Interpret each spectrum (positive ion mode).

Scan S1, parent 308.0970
**over 40%** 290.0865 [C11H16NO8+ (H2O lost)],111.0440 [C6H7O2+]
**10 to 40%** 308.0952 [precursor],272.0758 [C11H14NO7+ (2 H2O lost)],244.0814 [C10H14NO6+ (CH2O2 + H2O lost)],228.0865 [C10H14NO5+ (CH4O4 lost)],216.0868 [C9H14NO5+ (C2H4O4 lost)],116.0706 [C5H10NO2+],109.0285 [C6H5O2+],84.0445 [C4H6NO+]
ID: Composition C11H18NO9+; not identified further. Confidence 0.99. It comes off at 85 s.

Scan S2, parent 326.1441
**over 40%** 129.0546 [C6H9O3+]
**10 to 40%** 291.1068 [C12H19O8+ (H2O + NH3 lost)],145.0496 [C6H9O4+],127.0390 [C6H7O3+],111.0441 [C6H7O2+],85.0286 [C4H5O2+]
**up to 10%** 273.0966 [C12H17O7+ (2 H2O + NH3 lost)],101.0598,97.0284 [C5H5O2+],83.0493
ID: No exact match. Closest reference: Palatinose, O=C(CO)C(O)C(O)C(O)COC1OC(CO)C(O)C(O)C1O ([M+NH4]+ 360.1500), shifted by -34.0055 (-H2O2). Formula C12H20O9, [M+NH4]+. The scaffold is a hypothesis. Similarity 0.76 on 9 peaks. It comes off at 86 s.

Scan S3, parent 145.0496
**over 40%** 127.0390 [C6H7O3+ (H2O lost)],85.0285 [C4H5O2+ (C2H4O2 lost)]
**10 to 40%** 145.0506 [precursor],99.0441 [C5H7O2+ (CH2O2 lost)],97.0285 [C5H5O2+ (CH4O2 lost)],83.0493 [C5H7O+ (CH2O3 lost)],81.0337 [C5H5O+ (CH2O2 + H2O lost)]
**up to 10%** 122.0193,109.0285 [C6H5O2+ (2 H2O lost)],84.9599
ID: Composition C6H9O4+; not identified further. Confidence 1.00. It comes off at 89 s.

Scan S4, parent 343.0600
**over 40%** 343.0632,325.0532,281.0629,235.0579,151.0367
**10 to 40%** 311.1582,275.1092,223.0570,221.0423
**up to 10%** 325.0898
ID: Unassigned. It comes off at 91 s.

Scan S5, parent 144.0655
**over 40%** 84.0445 [C4H6NO+ (C2H4O2 lost)]
**10 to 40%** 144.0656 [precursor],84.9597
**up to 10%** 116.0706 [C5H10NO2+ (CO lost)],102.9703,98.0600
ID: Composition C6H10NO3+; not identified further. Confidence 1.00. It comes off at 92 s.
Possible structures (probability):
  Methyl L-pyroglutamate, COC(=O)C1CCC(O)=N1 as [M+H]+: 0.37
  Glutamic acid gamma methyl ester, COC(=O)CCC(N)C(=O)O as [M+H-H2O]+: 0.05
  methyl glutamate, COC(=O)C(N)CCC(=O)O as [M+H-H2O]+: 0.04
  something else: 0.54

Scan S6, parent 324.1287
**over 40%** 289.0914 [C12H17O8+ (H2O + NH3 lost)],271.0812 [C12H15O7+ (2 H2O + NH3 lost)],229.0706 [C10H13O6+ (C2H9NO3 lost)],129.0546 [C6H9O3+],125.0233 [C6H5O3+],111.0441 [C6H7O2+],97.0284 [C5H5O2+]
**10 to 40%** 133.0494 [C5H9O4+],127.0390 [C6H7O3+],115.0390 [C5H7O3+]
ID: C12H22NO9+; most likely C12H18O9 as [M+NH4]+. No structure assigned. Confidence 0.96. It comes off at 93 s.

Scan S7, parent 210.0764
**over 40%** 210.0762 [precursor],103.0390 [C4H7O3+]
**10 to 40%** 150.0551 [C8H8NO2+ (C2H4O2 lost)],85.0286 [C4H5O2+]
**up to 10%** 178.0499 [C9H8NO3+ (CH4O lost)],157.0860,152.0342 [C7H6NO3+ (C3H6O lost)],121.0649,115.0754,99.0441 [C5H7O2+]
ID: Ion formula probably C10H12NO4+. Confidence 0.81. It comes off at 94 s.

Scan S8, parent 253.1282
**over 40%** 85.0285 [C4H5O2+]
**10 to 40%** 145.0495,127.0389 [C6H7O3+],109.0284 [C6H5O2+],97.0284 [C5H5O2+]
**up to 10%** 182.0813,163.0603,99.0440 [C5H7O2+],91.0390 [C3H7O3+],81.0336 [C5H5O+]
ID: C10H21O7+; most likely C10H20O7 as [M+H]+. No structure assigned. Confidence 0.95. It comes off at 95 s.

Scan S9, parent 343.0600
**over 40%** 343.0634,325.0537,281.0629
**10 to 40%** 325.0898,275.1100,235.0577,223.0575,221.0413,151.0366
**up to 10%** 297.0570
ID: No confident match or formula. It comes off at 97 s.

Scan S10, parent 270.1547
**over 40%** 145.0496 [C6H9O4+],127.0390 [C6H7O3+],85.0286 [C4H5O2+]
**10 to 40%** 238.1192,163.0600,109.0284 [C6H5O2+],97.0285 [C5H5O2+]
**up to 10%** 253.1283 [C10H21O7+ (NH3 lost)],99.0442 [C5H7O2+],91.0390
ID: C10H24NO7+; most likely C10H20O7 as [M+NH4]+. No structure assigned. Confidence 0.99. It comes off at 99 s.

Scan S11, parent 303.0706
**over 40%** 129.0547 [C6H9O3+],111.0441 [C6H7O2+]
**10 to 40%** 243.0500 [C10H11O7+ (C2H4O2 lost)],239.0560 [C11H11O6+ (CH2O2 + H2O lost)],157.0134 [C6H5O5+],129.0183 [C5H5O4+],115.0027 [C4H3O4+],111.0079 [C5H3O3+],101.0232 [C4H5O3+],83.0493 [C5H7O+]
ID: Composition C12H15O9+; not identified further. Confidence 0.94. It comes off at 102 s.

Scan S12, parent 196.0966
**over 40%** 196.0968 [precursor],110.0601 [C6H8NO+ (C4H6O2 lost)],87.0442 [C4H7O2+]
**10 to 40%** 101.0598 [C5H9O2+ (C5H5NO lost)]
**up to 10%** 161.0813,150.0912
ID: Composition C10H14NO3+; not identified further. Confidence 1.00. It comes off at 104 s.
Possible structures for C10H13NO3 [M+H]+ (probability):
  4-(2-methyl-6-oxo-1-pyridinyl)butanoic acid, Cc1cccc(=O)n1CCCC(=O)O: 0.07
  4-(3-methyl-2-oxo-1-pyridinyl)butanoic acid, Cc1cccn(CCCC(=O)O)c1=O: 0.04
  4-(4-methyl-2-oxo-1-pyridinyl)butanoic acid, Cc1ccn(CCCC(=O)O)c(=O)c1: 0.04
  something else: 0.85

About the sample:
Species: Serratia plymuthica
Mass spectrometer: Q-Exactive
Preparation in this study: Extracts from PDA agar plates; untargeted LC-MS/MS on a Q-Exactive.
Medium: PDA agar
Treatment: monoculture
Study: Fusarium - Serratia Interaction
